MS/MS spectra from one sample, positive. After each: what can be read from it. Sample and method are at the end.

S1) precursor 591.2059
95.0105=2 C3H4NaO2+
113.0211=1 C3H6NaO3+
132.9929=1
185.0421=2 C6H10NaO5+
201.0369=10 C6H10NaO6+
203.0525=33 C6H12NaO6+
217.0493=1 C12H9O4+
232.0706=32 C11H13NaO4+•
233.0788=5 C11H14NaO4+
261.8103=1
300.8144=2
373.0731=2 C13H18NaO11+
381.1292=9
591.2048=100 precursor
C27H36NaO13+; most likely C27H36O13 as [M+Na]+. No structure assigned. Retention 2.4 min.
Possible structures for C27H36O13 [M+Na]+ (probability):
- Guaiacylglycerol beta-sinapyl ether 7-O-glucoside, COc1cc(C(OC2OC(CO)C(O)C(O)C2O)C(CO)Oc2c(OC)cc(C=CCO)cc2OC)ccc1O: 0.46
- COc1cc(C=CCO)ccc1OC(CO)C(OC1OC(CO)C(O)C(O)C1O)c1cc(OC)c(O)c(OC)c1: 0.13
- Citrusin B, COc1cc(C(O)C(CO)Oc2c(OC)cc(C=CCO)cc2OC)ccc1OC1OC(CO)C(O)C(O)C1O: 0.06
- other: 0.35

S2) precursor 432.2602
85.0650=5 C5H9O+
95.0856=25 C7H11+
113.0595=12 C6H9O2+
123.0804=15 C8H11O+
135.1170=14 C10H15+
149.0961=22 C10H13O+
151.1488=5 C11H19+
161.1322=16 C12H17+
163.1119=12 C11H15O+
165.1277=7 C11H17O+
189.1278=19 C13H17O+
207.1382=100 C13H19O2+
218.1027=8 C9H16NO5+
225.1492=3
C21H38NO8+; most likely C21H34O8 as [M+NH4]+. No structure assigned. Retention 1.9 min.

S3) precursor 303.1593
95.0857=6 C7H11+
107.0492=4 C7H7O+
109.1012=10 C8H13+
121.1012=7
123.1169=6 C9H15+
135.0441=41 C8H7O2+
137.0596=4 C8H9O2+
153.0546=6 C8H9O3+
163.0392=100 C9H7O3+
181.0498=39 C9H9O4+
219.0662=4 C12H11O4+ (loss of C6H12)
257.1541=17 C17H21O2+ (loss of CH2O2)
285.1488=14 C18H21O3+ (loss of H2O)
303.1588=8 precursor
Composition C18H23O4+; not identified further. Retention 2.9 min.

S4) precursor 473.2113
85.0285=27 C4H5O2+
97.0284=27 C5H5O2+
143.1427=16 C9H19O+
144.0809=67 C10H10N+
158.0967=25 C11H12N+
162.0916=67 C10H12NO+
186.0914=61 C12H12NO+
204.1020=100 C12H14NO2+
258.1131=22 C15H16NO3+
276.1230=23 C15H18NO4+
288.1223=28
294.1337=18 C15H20NO5+
306.1336=30 C16H20NO5+
438.1770=18 C21H28NO9+ (loss of H2O + NH3)
C21H33N2O10+; most likely C21H29NO10 as [M+NH4]+. No structure assigned. Retention 2.3 min.

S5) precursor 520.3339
87.0443=7 C4H7O2+
89.0599=100 C4H9O2+
107.0500=3
133.0860=67 C6H13O3+
146.0311=3
177.1130=25 C8H17O4+
306.7383=3
503.3062=16 C22H47O12+ (loss of NH3)
[M+NH4]+ of undecaethylene glycol (C22H46O12); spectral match. OCCOCCOCCOCCOCCOCCOCCOCCOCCOCCOCCO. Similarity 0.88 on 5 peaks. Retention 2.3 min.

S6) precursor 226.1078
84.9599=8
120.0808=100 C8H10N+
122.0962=8 C8H12N+
138.0914=21 C8H12NO+ (loss of C3H4O3)
143.9970=9
148.0754=9 C9H10NO+ (loss of C2H6O3)
152.1071=4
162.0075=12
166.0869=8 C9H12NO2+ (loss of C2H4O2)
180.1020=68 C10H14NO2+ (loss of CH2O2)
198.1126=9 C10H16NO3+ (loss of CO)
208.0970=19 C11H14NO3+ (loss of H2O)
226.1073=31 precursor
C11H16NO4+; most likely C11H15NO4 as [M+H]+. No structure assigned. Retention 2.1 min.

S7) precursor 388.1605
81.0337=15 C5H5O+
85.0285=87 C4H5O2+
87.0078=38 C3H3O3+
97.0286=42 C5H5O2+
99.0440=16 C5H7O2+
105.0184=90 C3H5O4+
105.0699=4 C8H9+
109.0284=29 C6H5O2+
127.0390=100 C6H7O3+
140.0684=5
145.0495=40 C6H9O4+
159.0289=22 C6H7O5+
191.1430=5 C13H19O+
231.0498=33 C9H11O7+
C17H26NO9+; most likely C17H22O9 as [M+NH4]+. No structure assigned. Retention 2.7 min.
Possible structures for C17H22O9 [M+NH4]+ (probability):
- O=C(O)CC(=O)OCC1OC(OCCc2ccccc2)C(O)C(O)C1O (in silico): 0.15
- other: 0.85

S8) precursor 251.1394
84.0446=20 C4H6NO+
105.0700=100 C8H9+
122.0965=58 C8H12N+
130.0499=6 C5H8NO3+
205.1336=9 C12H17N2O+ (loss of CH2O2)
234.1126=49 C13H16NO3+ (loss of NH3)
251.1384=17 precursor
C13H19N2O3+; most likely C13H18N2O3 as [M+H]+. No structure assigned. Retention 1.8 min.
Possible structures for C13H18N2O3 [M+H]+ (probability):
- 2-amino-5-oxo-5-(2-phenylethylamino)pentanoic acid, NC(CCC(=O)NCCc1ccccc1)C(=O)O (in silico): 0.23
- other: 0.77

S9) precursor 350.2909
93.0705=5 C7H9+
95.0857=4 C7H11+
109.1007=4 C8H13+
151.1223=4
153.9303=4
157.8467=4
209.7922=4
260.2355=5
278.2488=6 C18H32NO+ (loss of H8O4)
296.2588=34 C18H34NO2+ (loss of 3 H2O)
314.2682=29 C18H36NO3+ (loss of 2 H2O)
332.2801=72 C18H38NO4+ (loss of H2O)
350.2911=100 precursor
C18H40NO5+; most likely C18H39NO5 as [M+H]+. No structure assigned. Retention 2.9 min.

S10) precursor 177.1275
85.0649=3 C5H9O+ (loss of C7H8)
93.0695=6 C7H9+ (loss of C5H8O)
105.0701=2 C8H9+ (loss of C4H8O)
107.0852=3 C8H11+ (loss of C4H6O)
119.0856=6 C9H11+ (loss of C3H6O)
121.0648=2 C8H9O+ (loss of C4H8)
128.9499=2
133.1011=9 C10H13+ (loss of C2H4O)
135.1165=2 C10H15+ (loss of C2H2O)
145.0292=2
147.0804=4 C10H11O+ (loss of C2H6)
159.1170=2 C12H15+ (loss of H2O)
162.1040=35 C11H14O+•
177.1272=100 precursor
Composition C12H17O+; not identified further. Retention 2.3 min.

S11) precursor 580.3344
81.0701=37 C6H9+
93.0700=71 C7H9+
95.0856=66 C7H11+
105.0700=50 C8H9+
107.0855=51 C8H11+
109.1014=88 C8H13+
119.0856=51 C9H11+
121.1015=41
123.1169=23 C9H15+
133.1013=29 C10H13+
135.1168=45 C10H15+
147.1168=86 C11H15+
161.1325=30 C12H17+
203.1799=100 C15H23+
C27H50NO12+; most likely C27H46O12 as [M+NH4]+. No structure assigned. Retention 2.9 min.

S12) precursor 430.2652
85.0287=5 C4H5O2+
117.0910=53 C6H13O2+
135.1014=5 C6H15O3+
175.1330=20 C9H19O3+
193.1433=4 C9H21O4+
251.1855=100 C12H27O5+
C18H40NO10+; most likely C18H36O10 as [M+NH4]+. No structure assigned. Retention 2.1 min.

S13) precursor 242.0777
84.0446=5 C4H6NO+
88.0395=31 C3H6NO2+
110.0238=3
110.0715=7 C5H8N3+
128.0343=23 C5H6NO3+
130.0500=13 C5H8NO3+
146.0451=6 C5H8NO4+ (loss of C4H4N2O)
156.0294=40 C6H6NO4+ (loss of C3H6N2O)
156.0768=13 C6H10N3O2+ (loss of C3H2O3)
174.0400=100 C6H8NO5+ (loss of C3H4N2)
224.0670=7 C9H10N3O4+ (loss of H2O)
224.0913=3
242.0773=9 precursor
C9H12N3O5+; most likely C9H11N3O5 as [M+H]+. No structure assigned. Retention 0.5 min.

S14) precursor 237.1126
102.0460=3
103.0542=18 C8H7+
131.0492=100 C9H7O+
133.0652=4 C9H9O+
148.0519=99 C9H8O2+•
160.0688=7
161.0597=18 C10H9O2+ (loss of C3H8O2)
162.0675=12 C10H10O2+•
163.0754=71 C10H11O2+ (loss of C3H6O2)
Composition C13H17O4+; not identified further. Retention 1.8 min.

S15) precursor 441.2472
201.0370=14 C6H10NaO6+
203.0527=14 C6H12NaO6+
261.1827=7 C15H26NaO2+
263.1982=19 C15H28NaO2+
441.2465=100 precursor
C21H38NaO8+; most likely C21H38O8 as [M+Na]+. No structure assigned. Retention 2.8 min.

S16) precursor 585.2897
185.1265=3
201.0367=8 C6H10NaO6+
203.0530=43 C6H12NaO6+
205.9304=3
306.9411=3
405.2232=29 C21H34NaO6+
407.2401=24 C21H36NaO6+
551.5446=3
585.2906=100 precursor
C27H46NaO12+; most likely C27H46O12 as [M+Na]+. No structure assigned. Retention 2.9 min.

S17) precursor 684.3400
85.0286=48 C4H5O2+
97.0284=30 C5H5O2+
105.0184=100 C3H5O4+
107.0856=29 C8H11+
109.1012=34 C8H13+
119.0856=78 C9H11+
127.0390=78 C6H7O3+
127.1118=28 C8H15O+
133.1011=25 C10H13+
135.1171=57 C10H15+
147.1169=27 C11H15+
203.1793=64 C15H23+
221.1903=62 C15H25O+
231.0502=33 C9H11O7+
C30H54NO16+; most likely C30H50O16 as [M+NH4]+. No structure assigned. Retention 2.9 min.

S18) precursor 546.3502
99.0807=3
117.0911=100 C6H13O2+
175.1331=48 C9H19O3+
233.1749=16 C12H25O4+
251.1860=4
367.2694=48 C18H39O7+
C24H52NO12+; most likely C24H48O12 as [M+NH4]+. No structure assigned. Retention 2.8 min.
Possible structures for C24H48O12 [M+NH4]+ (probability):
- CC(CO)OCC(C)OCC(C)OCC(C)OCC(C)OCC(C)OC1OC(CO)C(O)C(O)C1O (in silico): 0.08
- CC(O)COC(C)COC(C)COC(C)COC(C)COC(C)COC1OC(CO)C(O)C(O)C1O (in silico): 0.08
- other: 0.84

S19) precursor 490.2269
203.0517=6
207.1384=62 C13H19O2+
225.1484=6 C13H21O3+
310.1620=64 C14H25NNaO5+
312.1783=19 C14H27NNaO5+
328.1741=16 C14H27NNaO6+
490.2254=100 precursor
C20H37NNaO11+; most likely C20H37NO11 as [M+Na]+. No structure assigned. Retention 2.6 min.

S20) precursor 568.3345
81.0702=37 C6H9+
85.0286=45 C4H5O2+
97.0285=37 C5H5O2+
105.0700=36 C8H9+
109.1013=34 C8H13+
119.0856=73 C9H11+
127.1118=32 C8H15O+
133.1013=39 C10H13+
135.1169=100 C10H15+
143.1067=32 C8H15O2+
145.0496=42 C6H9O4+
147.1170=33 C11H15+
203.1798=84 C15H23+
221.1903=69 C15H25O+
C26H50NO12+; most likely C26H46O12 as [M+NH4]+. No structure assigned. Retention 2.7 min.

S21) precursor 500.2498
95.0857=9 C7H11+
109.1014=14 C8H13+
121.1014=9
123.1169=8 C9H15+
135.0441=33 C8H7O2+
163.0392=100 C9H7O3+
171.1748=9 C11H23O+
175.0757=28 C11H11O2+
181.0495=51 C9H9O4+
221.0812=88 C12H13O4+
229.0866=7 C14H13O3+
257.1539=27 C17H21O2+
285.1490=32
303.1591=27 C18H23O4+
C24H38NO10+; most likely C24H34O10 as [M+NH4]+. No structure assigned. Retention 2.9 min.

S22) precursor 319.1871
101.0713=7 C4H9N2O+
103.0391=12 C4H7O3+
111.0553=5 C5H7N2O+
113.0710=35 C5H9N2O+
115.0870=8 C5H11N2O+
131.1068=26 C7H15O2+
158.0812=7 C7H12NO3+
185.0921=56 C8H13N2O3+
214.1438=31 C11H20NO3+
227.1033=12
259.1652=100 C12H23N2O4+ (loss of C2H4O2)
260.1491=8 C12H22NO5+ (loss of C2H5NO)
301.1765=8 C14H25N2O5+ (loss of H2O)
319.1868=7 precursor
Best ion formula, uncertain: C14H27N2O6+. Retention 2.5 min.

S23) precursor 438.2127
137.0597=100 C8H9O2+
309.1113=16 C19H17O4+
327.1233=5 C19H19O5+
345.1347=23 C19H21O6+ (loss of C3H11NO2)
C22H32NO8+; most likely C22H28O8 as [M+NH4]+. No structure assigned. Retention 2.1 min.

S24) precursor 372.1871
85.0286=100 C4H5O2+
91.0390=5 C3H7O3+
97.0286=65 C5H5O2+
109.0286=8 C6H5O2+
115.0391=42 C5H7O3+
127.0392=49 C6H7O3+
133.0497=46 C5H9O4+
145.0496=81 C6H9O4+
163.0599=22 C6H11O5+
192.1017=5 C11H14NO2+
210.1133=11 C11H16NO3+
223.0604=9
241.0714=11 C11H13O6+
259.0814=9 C11H15O7+
C14H30NO10+; most likely C14H26O10 as [M+NH4]+. No structure assigned. Retention 0.6 min.
Possible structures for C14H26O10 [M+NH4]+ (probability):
- CCCOC1OC(COC2OCC(O)C(O)C2O)C(O)C(O)C1O: 0.17
- CC(C)OC1OC(COC2OCC(O)C(O)C2O)C(O)C(O)C1O: 0.04
- CC(C)OC1OC(COC2OCC(O)(CO)C2O)C(O)C(O)C1O: 0.03
- other: 0.76

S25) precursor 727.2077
109.0285=4
185.0395=4
258.1723=4
299.0565=31 C16H11O6+
329.0653=100 C17H13O7+
329.1034=6 C18H17O6+
353.0653=36 C19H13O7+
365.0670=4 C20H13O7+
383.0743=12
395.0790=6
413.0887=4 C21H17O9+
431.0962=19 C21H19O10+
449.1064=23 C21H21O11+
503.1360=4
C32H39O19+; most likely C32H38O19 as [M+H]+. No structure assigned. Retention 2.3 min.

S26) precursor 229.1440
81.0701=7 C6H9+
95.0856=10 C7H11+
109.1013=100 C8H13+
119.0856=7 C9H11+
137.0963=4
155.1069=13 C9H15O2+ (loss of C3H6O2)
173.1175=26 C9H17O3+ (loss of C3H4O)
229.1436=48 precursor
C12H21O4+; most likely C12H20O4 as [M+H]+. No structure assigned. Retention 2.7 min.

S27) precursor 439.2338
191.1044=9 C10H16NaO2+
201.0377=7 C6H10NaO6+
203.0527=18 C6H12NaO6+
231.8098=1
259.1671=8 C15H24NaO2+
261.1832=18 C15H26NaO2+
277.1410=4 C14H22NaO4+
339.1815=4 C18H27O6+
439.2320=100 precursor
C21H36NaO8+; most likely C21H36O8 as [M+Na]+. No structure assigned. Retention 2.8 min.

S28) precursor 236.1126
159.0654=100 C7H11O4+ (loss of C2H7NO2)
Best structure, with high confidence: triacetin, CC(=O)OCC(COC(C)=O)OC(C)=O (C9H14O6, [M+NH4]+). Retention 0.6 min.
Possible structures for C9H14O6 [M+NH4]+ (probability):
- triacetin, CC(=O)OCC(COC(C)=O)OC(C)=O: 0.91
- other: 0.09

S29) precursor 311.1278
107.0493=3
133.0287=5 C8H5O2+
137.0597=100 C8H9O2+
140.8972=4
161.0602=4
187.0752=28 C12H11O2+
219.0807=6 C16H11O+ (loss of C3H8O3)
247.0754=14 C17H11O2+ (loss of C2H8O2)
251.1070=22 C17H15O2+ (loss of C2H4O2)
279.1013=22 C18H15O3+ (loss of CH4O)
280.1094=4
283.0969=5 C17H15O4+ (loss of C2H4)
296.0997=4
311.1261=28 precursor
Composition C19H19O4+; not identified further. Retention 2.2 min.

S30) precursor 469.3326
95.0856=27 C7H11+
107.0858=26 C8H11+
109.1013=100 C8H13+
121.1014=11
123.1172=12 C9H15+
133.1013=10 C10H13+
145.1015=11 C11H13+
147.1168=13 C11H15+
151.1120=49 C10H15O+
161.1331=23 C12H17+
171.1165=22 C13H15+
285.1845=10 C19H25O2+
451.3203=20 C30H43O3+ (loss of H2O)
469.3356=43 precursor
Composition C30H45O4+; not identified further. Retention 2.8 min.

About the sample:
Source: Cucumis melo
Instrument: q-exactive
Sample metadata: treatment: seed bacterization with Bacillus subtilis 3610; material: stem; time: 45 days plant
Study: Bacterized plants 2 - control and 3610
